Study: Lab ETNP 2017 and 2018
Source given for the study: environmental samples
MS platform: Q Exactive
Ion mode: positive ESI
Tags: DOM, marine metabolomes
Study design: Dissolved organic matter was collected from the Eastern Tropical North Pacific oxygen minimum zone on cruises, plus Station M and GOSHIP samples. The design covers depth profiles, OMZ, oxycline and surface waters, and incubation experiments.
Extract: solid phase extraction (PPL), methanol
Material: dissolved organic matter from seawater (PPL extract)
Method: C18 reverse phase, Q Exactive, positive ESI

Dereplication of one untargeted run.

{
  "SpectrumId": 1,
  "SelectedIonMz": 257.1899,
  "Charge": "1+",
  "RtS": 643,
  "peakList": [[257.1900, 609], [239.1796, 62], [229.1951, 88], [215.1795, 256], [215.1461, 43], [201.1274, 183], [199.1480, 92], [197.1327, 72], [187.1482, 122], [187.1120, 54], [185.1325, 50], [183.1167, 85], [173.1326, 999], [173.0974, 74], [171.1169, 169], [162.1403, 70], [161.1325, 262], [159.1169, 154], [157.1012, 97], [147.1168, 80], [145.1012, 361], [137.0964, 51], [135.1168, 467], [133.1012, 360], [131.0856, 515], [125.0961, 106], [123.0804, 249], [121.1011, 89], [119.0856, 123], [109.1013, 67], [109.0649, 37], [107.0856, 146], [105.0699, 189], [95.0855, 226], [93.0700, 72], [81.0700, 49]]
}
Ion formula C18H25O+; adduct and structure open.
Assigned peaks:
- 81.0700 C6H9+ loss of C12H16O
- 93.0700 C7H9+ loss of C11H16O
- 95.0855 C7H11+ loss of C11H14O
- 105.0699 C8H9+ loss of C10H16O
- 107.0856 C8H11+ loss of C10H14O
- 109.1013 C8H13+ loss of C10H12O
- 119.0856 C9H11+ loss of C9H14O
- 121.1011 C9H13+ loss of C9H12O
- 123.0804 C8H11O+ loss of C10H14
- 125.0961 C8H13O+ loss of C10H12
- 131.0856 C10H11+ loss of C8H14O
- 133.1012 C10H13+ loss of C8H12O
- 135.1168 C10H15+ loss of C8H10O
- 137.0964 C9H13O+ loss of C9H12
- 145.1012 C11H13+ loss of C7H12O
- 147.1168 C11H15+ loss of C7H10O
- 157.1012 C12H13+ loss of C6H12O
- 159.1169 C12H15+ loss of C6H10O
- 161.1325 C12H17+ loss of C6H8O
- 171.1169 C13H15+ loss of C5H10O
- 173.1326 C13H17+ loss of C5H8O
- 183.1167 C14H15+ loss of C4H10O
- 185.1325 C14H17+ loss of C4H8O
- 187.1120 C13H15O+ loss of C5H10
- 187.1482 C14H19+ loss of C4H6O
- 197.1327 C15H17+ loss of C3H8O
- 199.1480 C15H19+ loss of C3H6O
- 201.1274 C14H17O+ loss of C4H8
- 215.1795 C16H23+ loss of C2H2O
- 229.1951 C17H25+ loss of CO
- 239.1796 C18H23+ loss of H2O
- 257.1900 C18H25O+ precursor

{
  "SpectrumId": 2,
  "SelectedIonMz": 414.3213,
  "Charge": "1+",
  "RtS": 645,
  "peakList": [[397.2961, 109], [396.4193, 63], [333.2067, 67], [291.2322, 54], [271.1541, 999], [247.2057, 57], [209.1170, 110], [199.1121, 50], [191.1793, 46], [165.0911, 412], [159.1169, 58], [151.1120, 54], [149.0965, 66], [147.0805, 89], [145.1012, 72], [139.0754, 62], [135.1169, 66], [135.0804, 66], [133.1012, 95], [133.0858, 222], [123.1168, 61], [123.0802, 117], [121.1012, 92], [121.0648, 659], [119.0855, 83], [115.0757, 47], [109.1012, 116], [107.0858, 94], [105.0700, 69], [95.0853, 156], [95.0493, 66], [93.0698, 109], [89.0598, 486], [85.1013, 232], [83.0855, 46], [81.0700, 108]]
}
Ion formula C23H44NO5+; adduct and structure open.
Assigned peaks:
- 81.0700 C6H9+
- 83.0855 C6H11+
- 85.1013 C6H13+
- 93.0698 C7H9+
- 95.0493 C6H7O+
- 95.0853 C7H11+
- 105.0700 C8H9+
- 107.0858 C8H11+
- 109.1012 C8H13+
- 115.0757 C6H11O2+
- 119.0855 C9H11+
- 121.0648 C8H9O+
- 121.1012 C9H13+
- 123.0802 C8H11O+
- 123.1168 C9H15+
- 133.1012 C10H13+
- 135.0804 C9H11O+
- 135.1169 C10H15+
- 139.0754 C8H11O2+
- 145.1012 C11H13+
- 147.0805 C10H11O+
- 149.0965 C10H13O+
- 151.1120 C10H15O+
- 159.1169 C12H15+
- 165.0911 C10H13O2+
- 191.1793 C14H23+
- 199.1121 C14H15O+
- 209.1170 C12H17O3+
- 271.1541 C14H23O5+ loss of C9H21N
- 397.2961 C23H41O5+ loss of NH3

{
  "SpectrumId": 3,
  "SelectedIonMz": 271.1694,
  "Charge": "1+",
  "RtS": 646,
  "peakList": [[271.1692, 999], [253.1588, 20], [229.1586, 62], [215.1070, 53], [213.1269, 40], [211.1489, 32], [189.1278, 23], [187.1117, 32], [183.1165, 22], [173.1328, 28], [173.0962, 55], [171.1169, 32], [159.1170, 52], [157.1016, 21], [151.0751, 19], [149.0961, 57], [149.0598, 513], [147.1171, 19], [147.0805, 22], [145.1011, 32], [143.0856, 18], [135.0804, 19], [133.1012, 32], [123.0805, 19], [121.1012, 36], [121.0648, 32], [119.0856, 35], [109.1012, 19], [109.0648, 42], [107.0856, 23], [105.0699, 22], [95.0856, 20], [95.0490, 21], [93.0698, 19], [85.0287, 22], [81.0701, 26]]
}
Ion formula C18H23O2+; adduct and structure open.
Assigned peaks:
- 81.0701 C6H9+ loss of C12H14O2
- 85.0287 C4H5O2+ loss of C14H18
- 95.0490 C6H7O+ loss of C12H16O
- 105.0699 C8H9+ loss of C10H14O2
- 107.0856 C8H11+ loss of C10H12O2
- 109.0648 C7H9O+ loss of C11H14O
- 119.0856 C9H11+ loss of C9H12O2
- 121.0648 C8H9O+ loss of C10H14O
- 121.1012 C9H13+ loss of C9H10O2
- 133.1012 C10H13+ loss of C8H10O2
- 145.1011 C11H13+ loss of C7H10O2
- 147.0805 C10H11O+ loss of C8H12O
- 149.0598 C9H9O2+ loss of C9H14
- 149.0961 C10H13O+ loss of C8H10O
- 157.1016 C12H13+ loss of C6H10O2
- 159.1170 C12H15+ loss of C6H8O2
- 171.1169 C13H15+ loss of C5H8O2
- 173.0962 C12H13O+ loss of C6H10O
- 173.1328 C13H17+ loss of C5H6O2
- 183.1165 C14H15+ loss of C4H8O2
- 187.1117 C13H15O+ loss of C5H8O
- 189.1278 C13H17O+ loss of C5H6O
- 211.1489 C16H19+ loss of C2H4O2
- 213.1269 C15H17O+ loss of C3H6O
- 215.1070 C14H15O2+ loss of C4H8
- 229.1586 C16H21O+ loss of C2H2O
- 271.1692 C18H23O2+ precursor

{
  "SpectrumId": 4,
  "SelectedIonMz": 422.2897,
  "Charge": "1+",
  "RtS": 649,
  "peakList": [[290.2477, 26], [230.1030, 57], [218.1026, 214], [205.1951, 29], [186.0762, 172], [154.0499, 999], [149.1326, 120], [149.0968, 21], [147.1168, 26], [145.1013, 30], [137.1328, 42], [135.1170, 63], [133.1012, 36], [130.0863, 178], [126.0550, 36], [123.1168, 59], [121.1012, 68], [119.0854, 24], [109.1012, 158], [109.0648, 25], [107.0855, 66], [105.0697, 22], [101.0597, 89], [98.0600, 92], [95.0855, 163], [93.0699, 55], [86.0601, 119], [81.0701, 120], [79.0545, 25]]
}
Ion formula C24H40NO5+; adduct and structure open. Likely class: Prenol lipids.
Assigned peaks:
- 81.0701 C6H9+
- 86.0601 C4H8NO+
- 93.0699 C7H9+
- 95.0855 C7H11+
- 98.0600 C5H8NO+
- 101.0597 C5H9O2+
- 107.0855 C8H11+
- 109.1012 C8H13+
- 121.1012 C9H13+
- 123.1168 C9H15+
- 130.0863 C6H12NO2+
- 135.1170 C10H15+
- 137.1328 C10H17+
- 149.1326 C11H17+
- 154.0499 C7H8NO3+
- 186.0762 C8H12NO4+
- 218.1026 C9H16NO5+
- 230.1030 C10H16NO5+ loss of C14H24

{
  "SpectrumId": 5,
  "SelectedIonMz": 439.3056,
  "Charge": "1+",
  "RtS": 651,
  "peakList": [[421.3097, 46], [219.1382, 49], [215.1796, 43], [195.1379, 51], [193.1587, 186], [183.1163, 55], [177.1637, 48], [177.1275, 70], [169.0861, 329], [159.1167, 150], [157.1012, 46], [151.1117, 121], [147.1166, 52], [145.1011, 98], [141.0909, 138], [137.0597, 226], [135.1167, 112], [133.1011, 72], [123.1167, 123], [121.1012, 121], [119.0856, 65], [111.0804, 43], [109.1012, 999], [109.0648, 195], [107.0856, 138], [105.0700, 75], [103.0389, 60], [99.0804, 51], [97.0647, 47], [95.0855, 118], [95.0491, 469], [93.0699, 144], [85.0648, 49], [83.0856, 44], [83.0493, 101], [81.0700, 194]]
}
Ion formula C25H43O6+; adduct and structure open.
Assigned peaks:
- 81.0700 C6H9+
- 83.0493 C5H7O+
- 83.0856 C6H11+
- 85.0648 C5H9O+
- 93.0699 C7H9+
- 95.0491 C6H7O+
- 95.0855 C7H11+
- 97.0647 C6H9O+
- 99.0804 C6H11O+
- 103.0389 C4H7O3+
- 105.0700 C8H9+
- 107.0856 C8H11+
- 109.0648 C7H9O+
- 109.1012 C8H13+
- 111.0804 C7H11O+
- 119.0856 C9H11+
- 121.1012 C9H13+
- 123.1167 C9H15+
- 133.1011 C10H13+
- 135.1167 C10H15+
- 137.0597 C8H9O2+
- 141.0909 C8H13O2+
- 145.1011 C11H13+
- 147.1166 C11H15+
- 151.1117 C10H15O+
- 157.1012 C12H13+
- 159.1167 C12H15+
- 169.0861 C9H13O3+
- 177.1275 C12H17O+
- 177.1637 C13H21+
- 183.1163 C14H15+
- 193.1587 C13H21O+
- 195.1379 C12H19O2+
- 215.1796 C16H23+
- 219.1382 C14H19O2+

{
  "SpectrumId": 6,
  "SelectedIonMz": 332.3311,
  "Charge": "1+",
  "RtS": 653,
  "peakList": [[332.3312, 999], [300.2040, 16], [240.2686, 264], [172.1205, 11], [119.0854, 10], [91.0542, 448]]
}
Ion formula C23H42N+; adduct and structure open. Likely class: Benzene and substituted derivatives.
Assigned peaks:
- 91.0542 C7H7+
- 240.2686 C16H34N+ loss of C7H8
- 332.3312 C23H42N+ precursor

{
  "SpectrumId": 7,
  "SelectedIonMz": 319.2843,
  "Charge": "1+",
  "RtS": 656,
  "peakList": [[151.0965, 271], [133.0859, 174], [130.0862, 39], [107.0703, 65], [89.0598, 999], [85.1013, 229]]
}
Tentative: Triethylene Glycol Monododecyl Ether (C18H38O4, [M+H]+), CCCCCCCCCCCCOCCOCCOCCO, or a close isomer. Chain, branch and double-bond positions are not determined.
Assigned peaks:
- 85.1013 C6H13+
- 107.0703 C4H11O3+
- 151.0965 C6H15O4+ loss of C12H24

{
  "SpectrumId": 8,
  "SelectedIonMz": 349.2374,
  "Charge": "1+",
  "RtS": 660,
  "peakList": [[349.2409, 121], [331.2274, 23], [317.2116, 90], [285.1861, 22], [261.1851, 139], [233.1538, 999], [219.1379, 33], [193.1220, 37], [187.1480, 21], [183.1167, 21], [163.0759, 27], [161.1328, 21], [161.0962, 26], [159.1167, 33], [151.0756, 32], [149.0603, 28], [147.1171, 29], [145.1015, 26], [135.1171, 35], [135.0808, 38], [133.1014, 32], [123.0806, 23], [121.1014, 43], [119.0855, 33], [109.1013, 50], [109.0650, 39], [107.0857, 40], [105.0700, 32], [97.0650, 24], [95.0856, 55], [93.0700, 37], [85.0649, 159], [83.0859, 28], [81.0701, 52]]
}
C21H33O4+; most likely C21H32O4 as [M+H]+. No structure assigned.
Assigned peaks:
- 81.0701 C6H9+
- 85.0649 C5H9O+
- 95.0856 C7H11+
- 109.1013 C8H13+
- 121.1014 C9H13+
- 233.1538 C15H21O2+ loss of C6H12O2
- 261.1851 C17H25O2+ loss of C4H8O2
- 317.2116 C20H29O3+ loss of CH4O
- 349.2409 C21H33O4+ precursor

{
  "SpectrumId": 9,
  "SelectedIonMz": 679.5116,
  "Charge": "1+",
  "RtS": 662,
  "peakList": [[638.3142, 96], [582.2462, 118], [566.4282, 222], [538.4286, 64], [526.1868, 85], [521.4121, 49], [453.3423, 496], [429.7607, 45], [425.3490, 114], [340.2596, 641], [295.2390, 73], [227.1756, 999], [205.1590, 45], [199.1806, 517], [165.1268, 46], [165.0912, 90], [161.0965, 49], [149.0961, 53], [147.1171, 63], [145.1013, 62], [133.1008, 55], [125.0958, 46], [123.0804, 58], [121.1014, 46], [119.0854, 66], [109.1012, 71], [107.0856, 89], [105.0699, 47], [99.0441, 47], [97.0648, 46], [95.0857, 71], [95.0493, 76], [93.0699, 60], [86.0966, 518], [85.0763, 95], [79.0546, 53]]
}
Ion formula C36H67N6O6+; adduct and structure open. Likely class: Carboxylic acids and derivatives.
Assigned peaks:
- 79.0546 C6H7+
- 85.0763 C4H9N2+
- 86.0966 C5H12N+
- 93.0699 C7H9+
- 95.0493 C6H7O+
- 95.0857 C7H11+
- 97.0648 C6H9O+
- 99.0441 C5H7O2+
- 105.0699 C8H9+
- 107.0856 C8H11+
- 109.1012 C8H13+
- 119.0854 C9H11+
- 121.1014 C9H13+
- 123.0804 C8H11O+
- 125.0958 C8H13O+
- 133.1008 C10H13+
- 145.1013 C11H13+
- 147.1171 C11H15+
- 149.0961 C10H13O+
- 161.0965 C11H13O+
- 165.0912 C10H13O2+
- 165.1268 C11H17O+
- 199.1806 C11H23N2O+
- 205.1590 C14H21O+
- 227.1756 C12H23N2O2+
- 295.2390 C17H31N2O2+
- 340.2596 C18H34N3O3+
- 425.3490 C23H45N4O3+
- 453.3423 C24H45N4O4+
- 566.4282 C30H56N5O5+ loss of C6H11NO

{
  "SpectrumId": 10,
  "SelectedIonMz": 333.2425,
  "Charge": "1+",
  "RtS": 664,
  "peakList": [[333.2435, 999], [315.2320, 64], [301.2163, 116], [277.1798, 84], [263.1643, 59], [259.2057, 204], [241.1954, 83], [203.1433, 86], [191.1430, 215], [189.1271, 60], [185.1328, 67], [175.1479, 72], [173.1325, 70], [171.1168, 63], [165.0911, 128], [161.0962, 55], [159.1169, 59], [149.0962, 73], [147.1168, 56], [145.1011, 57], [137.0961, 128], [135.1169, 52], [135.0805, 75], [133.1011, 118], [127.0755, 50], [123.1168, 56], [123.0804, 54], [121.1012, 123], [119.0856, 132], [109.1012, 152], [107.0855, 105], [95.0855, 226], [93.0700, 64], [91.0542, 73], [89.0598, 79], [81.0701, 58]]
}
C21H33O3+; most likely C21H32O3 as [M+H]+. No structure assigned.
Assigned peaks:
- 81.0701 C6H9+
- 91.0542 C7H7+
- 93.0700 C7H9+
- 95.0855 C7H11+
- 107.0855 C8H11+
- 109.1012 C8H13+
- 119.0856 C9H11+
- 121.1012 C9H13+
- 123.0804 C8H11O+
- 123.1168 C9H15+
- 127.0755 C7H11O2+
- 133.1011 C10H13+
- 135.0805 C9H11O+ loss of C12H22O2
- 135.1169 C10H15+ loss of C11H18O3
- 137.0961 C9H13O+ loss of C12H20O2
- 145.1011 C11H13+ loss of C10H20O3
- 147.1168 C11H15+ loss of C10H18O3
- 149.0962 C10H13O+ loss of C11H20O2
- 159.1169 C12H15+ loss of C9H18O3
- 161.0962 C11H13O+ loss of C10H20O2
- 165.0911 C10H13O2+ loss of C11H20O
- 171.1168 C13H15+ loss of C8H18O3
- 173.1325 C13H17+ loss of C8H16O3
- 175.1479 C13H19+ loss of C8H14O3
- 185.1328 C14H17+ loss of C7H16O3
- 189.1271 C13H17O+ loss of C8H16O2
- 191.1430 C13H19O+ loss of C8H14O2
- 203.1433 C14H19O+ loss of C7H14O2
- 241.1954 C18H25+ loss of C3H8O3
- 259.2057 C18H27O+ loss of C3H6O2
- 263.1643 C16H23O3+ loss of C5H10
- 277.1798 C17H25O3+ loss of C4H8
- 301.2163 C20H29O2+ loss of CH4O
- 315.2320 C21H31O2+ loss of H2O
- 333.2435 C21H33O3+ precursor

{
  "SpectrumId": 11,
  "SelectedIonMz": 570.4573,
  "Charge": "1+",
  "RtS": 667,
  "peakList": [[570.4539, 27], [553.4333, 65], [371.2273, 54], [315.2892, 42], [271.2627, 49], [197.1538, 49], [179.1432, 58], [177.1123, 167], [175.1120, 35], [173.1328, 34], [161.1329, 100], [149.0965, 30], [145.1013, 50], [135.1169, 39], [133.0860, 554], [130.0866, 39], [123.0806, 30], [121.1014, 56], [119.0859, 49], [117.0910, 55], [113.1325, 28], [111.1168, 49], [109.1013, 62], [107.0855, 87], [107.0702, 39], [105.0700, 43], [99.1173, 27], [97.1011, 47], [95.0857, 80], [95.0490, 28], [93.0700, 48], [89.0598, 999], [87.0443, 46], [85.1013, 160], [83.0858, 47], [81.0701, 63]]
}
C29H64NO9+; most likely C29H60O9 as [M+NH4]+. No structure assigned. Likely class: Organooxygen compounds.
Assigned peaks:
- 81.0701 C6H9+
- 83.0858 C6H11+
- 85.1013 C6H13+
- 87.0443 C4H7O2+
- 89.0598 C4H9O2+
- 93.0700 C7H9+
- 95.0857 C7H11+
- 97.1011 C7H13+
- 105.0700 C8H9+
- 107.0855 C8H11+
- 109.1013 C8H13+
- 111.1168 C8H15+
- 117.0910 C6H13O2+
- 119.0859 C9H11+
- 121.1014 C9H13+
- 133.0860 C6H13O3+
- 145.1013 C11H13+
- 161.1329 C12H17+
- 177.1123 C8H17O4+
- 179.1432 C12H19O+
- 197.1538 C12H21O2+
- 271.2627 C17H35O2+
- 371.2273 C16H35O9+ loss of C13H29N
- 570.4539 C29H64NO9+ precursor
Ranked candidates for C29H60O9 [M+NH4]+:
- CCCCCCCCCCCCCOCCOCCOCCOCCOCCOCCOCCOCCO (0.30)
- CC(C)CCCCCCCCCCOCCOCCOCCOCCOCCOCCOCCOCCO (0.07)
- other (0.63)

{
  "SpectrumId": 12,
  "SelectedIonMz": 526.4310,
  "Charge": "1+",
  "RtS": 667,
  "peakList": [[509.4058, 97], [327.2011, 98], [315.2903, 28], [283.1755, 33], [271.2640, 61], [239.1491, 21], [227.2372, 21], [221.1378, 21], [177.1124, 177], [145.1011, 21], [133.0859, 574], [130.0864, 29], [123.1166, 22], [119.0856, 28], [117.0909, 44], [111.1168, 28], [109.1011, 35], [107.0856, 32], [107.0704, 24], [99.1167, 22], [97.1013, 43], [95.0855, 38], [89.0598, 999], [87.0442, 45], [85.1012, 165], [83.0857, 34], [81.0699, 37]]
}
C27H60NO8+; most likely C27H56O8 as [M+NH4]+. No structure assigned. Likely class: Organooxygen compounds.
Assigned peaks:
- 85.1012 C6H13+
- 87.0442 C4H7O2+
- 97.1013 C7H13+
- 117.0909 C6H13O2+
- 271.2640 C17H35O2+
- 327.2011 C14H31O8+ loss of C13H29N
- 509.4058 C27H57O8+ loss of NH3
Ranked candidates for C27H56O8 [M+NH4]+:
- CCCCCCCCCCCCCOCCOCCOCCOCCOCCOCCOCCO (0.19)
- CCCCCCCCCCCC(C)OCCOCCOCCOCCOCCOCCOCCO (in silico) (0.10)
- other (0.71)
